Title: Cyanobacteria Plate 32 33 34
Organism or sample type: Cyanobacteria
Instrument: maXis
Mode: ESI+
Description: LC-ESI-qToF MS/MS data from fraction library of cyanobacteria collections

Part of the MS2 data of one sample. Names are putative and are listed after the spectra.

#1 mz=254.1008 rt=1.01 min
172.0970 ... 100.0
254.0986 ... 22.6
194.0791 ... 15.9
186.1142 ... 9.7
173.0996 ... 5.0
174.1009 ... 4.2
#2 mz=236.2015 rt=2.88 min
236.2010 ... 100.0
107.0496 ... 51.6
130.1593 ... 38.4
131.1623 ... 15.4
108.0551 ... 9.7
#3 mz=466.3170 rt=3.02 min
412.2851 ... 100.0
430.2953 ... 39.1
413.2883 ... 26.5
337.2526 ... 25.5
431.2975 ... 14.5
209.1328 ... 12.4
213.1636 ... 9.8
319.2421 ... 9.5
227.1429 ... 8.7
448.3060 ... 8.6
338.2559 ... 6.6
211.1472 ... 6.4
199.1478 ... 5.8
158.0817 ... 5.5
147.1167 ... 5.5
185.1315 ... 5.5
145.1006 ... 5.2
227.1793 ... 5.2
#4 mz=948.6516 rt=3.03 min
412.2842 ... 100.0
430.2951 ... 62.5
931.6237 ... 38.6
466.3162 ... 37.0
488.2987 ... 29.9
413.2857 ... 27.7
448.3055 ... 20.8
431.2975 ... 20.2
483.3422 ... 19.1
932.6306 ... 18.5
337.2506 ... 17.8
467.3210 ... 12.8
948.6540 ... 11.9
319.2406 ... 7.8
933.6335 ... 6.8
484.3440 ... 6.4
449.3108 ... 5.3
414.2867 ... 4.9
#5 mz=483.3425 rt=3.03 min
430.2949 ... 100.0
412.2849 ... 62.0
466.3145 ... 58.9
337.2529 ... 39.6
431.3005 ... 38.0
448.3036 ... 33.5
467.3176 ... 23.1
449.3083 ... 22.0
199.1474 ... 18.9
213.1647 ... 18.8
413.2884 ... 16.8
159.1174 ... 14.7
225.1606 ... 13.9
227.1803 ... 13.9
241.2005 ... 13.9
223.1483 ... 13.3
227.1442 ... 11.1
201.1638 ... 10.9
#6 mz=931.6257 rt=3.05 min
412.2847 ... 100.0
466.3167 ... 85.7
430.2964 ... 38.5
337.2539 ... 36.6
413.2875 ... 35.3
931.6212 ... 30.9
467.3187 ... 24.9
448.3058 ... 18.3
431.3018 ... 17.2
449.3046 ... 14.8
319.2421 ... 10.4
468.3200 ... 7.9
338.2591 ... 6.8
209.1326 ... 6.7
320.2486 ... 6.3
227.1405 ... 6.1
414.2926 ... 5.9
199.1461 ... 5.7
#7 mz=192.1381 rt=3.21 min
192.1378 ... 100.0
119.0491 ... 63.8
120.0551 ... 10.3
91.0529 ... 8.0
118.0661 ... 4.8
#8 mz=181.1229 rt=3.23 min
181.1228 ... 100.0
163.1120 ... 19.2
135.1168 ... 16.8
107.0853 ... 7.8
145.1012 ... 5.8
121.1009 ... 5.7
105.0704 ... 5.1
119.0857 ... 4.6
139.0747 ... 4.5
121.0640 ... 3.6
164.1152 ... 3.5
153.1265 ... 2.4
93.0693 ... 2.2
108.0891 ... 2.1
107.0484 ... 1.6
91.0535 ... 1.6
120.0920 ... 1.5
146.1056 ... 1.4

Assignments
1 (254.1008): C10H17NNaO5+; most likely C10H17NO5 as [M+Na]+. No structure assigned.
Possible structures for C10H17NO5 [M+Na]+ (probability): 2-[acetyl(2-acetyloxyethyl)amino]ethyl acetate, CC(=O)OCCN(CCOC(C)=O)C(C)=O (0.42) | (2-acetamido-3-acetyloxybutyl) acetate, CC(=O)NC(COC(C)=O)C(C)OC(C)=O (0.04) | CC(=O)OCC(COC(C)=O)N(C)C(C)=O (in silico) (0.03) | none of these (0.51)
Peak assignments: 254.0986 precursor | 194.0791 C8H13NNaO3+ (loss of C2H4O2) | 172.0970 C8H14NO3+ (loss of C2H3NaO2)
2 (236.2015): C15H26NO+; most likely C15H25NO as [M+H]+. No structure assigned.
Possible structures for C15H25NO [M+H]+ (probability): 2-[(dibutylamino)methyl]phenol, CCCCN(CCCC)Cc1ccccc1O (0.18) | 2-[(octylamino)methyl]phenol, CCCCCCCCNCc1ccccc1O (0.07) | 4-[(octylamino)methyl]phenol, CCCCCCCCNCc1ccc(O)cc1 (0.04) | 2-[[bis(2-methylpropyl)amino]methyl]phenol, CC(C)CN(Cc1ccccc1O)CC(C)C (0.04) | 2-[(2-ethylhexylamino)methyl]phenol, CCCCC(CC)CNCc1ccccc1O (0.03) | none of these (0.64)
Peak assignments: 236.2010 precursor | 130.1593 C8H20N+ | 107.0496 C7H7O+
3 (466.3170): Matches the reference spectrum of glycocholic acid. Formula C26H43NO6, ion [M+H]+, structure CC(CCC(O)=NCC(=O)O)C1CCC2C3C(O)CC4CC(O)CCC4(C)C3CC(O)C12C. Co-elutes with 4, which gives this ion as a fragment: possibly formed in the source.
Peak assignments: 448.3060 C26H42NO5+ (loss of H2O) | 430.2953 C26H40NO4+ (loss of 2 H2O) | 412.2851 C26H38NO3+ (loss of 3 H2O) | 337.2526 C24H33O+ | 319.2421 C24H31+ | 227.1793 C17H23+ | 227.1429 C16H19O+ | 213.1636 C16H21+ | 211.1472 C16H19+ | 209.1328 C16H17+ | 199.1478 C15H19+ | 185.1315 C14H17+ | 158.0817 C7H12NO3+ (*C(C)CCC(O)=NCC(=O)O)
4 (948.6516): Ion formula C52H90N3O12+; adduct and structure open. Another ion of the same compound would help confirm this.
Peak assignments: 948.6540 precursor | 932.6306 C52H88N2O12+• | 931.6237 C52H87N2O12+ (loss of NH3) | 483.3422 C26H47N2O6+ | 466.3162 C26H44NO6+ | 448.3055 C26H42NO5+ | 430.2951 C26H40NO4+ | 412.2842 C26H38NO3+ | 319.2406 C24H31+
5 (483.3425): glycocholic acid, CC(CCC(=O)NCC(=O)O)C1CCC2C3C(O)CC4CC(O)CCC4(C)C3CC(O)C12C or a close isomer (C26H43NO6, [M+NH4]+).
Possible structures for C26H43NO6 [M+NH4]+ (probability): glycocholic acid, CC(CCC(=O)NCC(=O)O)C1CCC2C3C(O)CC4CC(O)CCC4(C)C3CC(O)C12C (0.45) | CC(CCC(=O)NCC(=O)O)C1CCC2C3(O)CCC4CC(O)CCC4(C)C3CC(O)C12C (0.07) | CC(CCC(=O)NCC(=O)O)C1CCC2C3CC(O)C4CC(O)CCC4(C)C3CC(O)C12C (0.04) | none of these (0.44)
Peak assignments: 466.3145 C26H44NO6+ (loss of NH3) | 448.3036 C26H42NO5+ (loss of H2O + NH3) | 430.2949 C26H40NO4+ (loss of 2 H2O + NH3) | 412.2849 C26H38NO3+ (loss of H9NO3) | 337.2529 C24H33O+ | 227.1803 C17H23+ | 227.1442 C16H19O+ | 225.1606 C12H21N2O2+ | 223.1483 C17H19+ | 213.1647 C16H21+ | 201.1638 C15H21+ | 199.1474 C15H19+ | 159.1174 C12H15+
6 (931.6257): Ion formula C52H87N2O12+; adduct and structure open.
Peak assignments: 931.6212 precursor | 466.3167 C26H44NO6+ | 449.3046 C30H41O3+ | 448.3058 C26H42NO5+ | 430.2964 C26H40NO4+ | 412.2847 C26H38NO3+ | 337.2539 C24H33O+ | 319.2421 C24H31+ | 209.1326 C16H17+
7 (192.1381): Ion formula C12H18NO+; adduct and structure open.
Peak assignments: 192.1378 precursor | 119.0491 C8H7O+ (loss of C4H11N) | 118.0661 C8H8N+ (loss of C4H10O)
8 (181.1229): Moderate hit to Dihydroactinidiolide, CC1(C)CCCC2(C)OC(=O)C=C12; C11H16O2 as [M+H]+. The formula is firmer than the structure.
Peak assignments: 181.1228 precursor | 163.1120 C11H15O+ (loss of H2O) | 153.1265 C10H17O+ (loss of CO) | 145.1012 C11H13+ (loss of 2 H2O) | 139.0747 C8H11O2+ (loss of C3H6) | 135.1168 C10H15+ (loss of CH2O2) | 121.1009 C9H13+ (loss of C2H4O2) | 119.0857 C9H11+ (loss of C2H6O2) | 107.0853 C8H11+ (loss of C3H6O2) | 93.0693 C7H9+ (loss of C4H8O2)
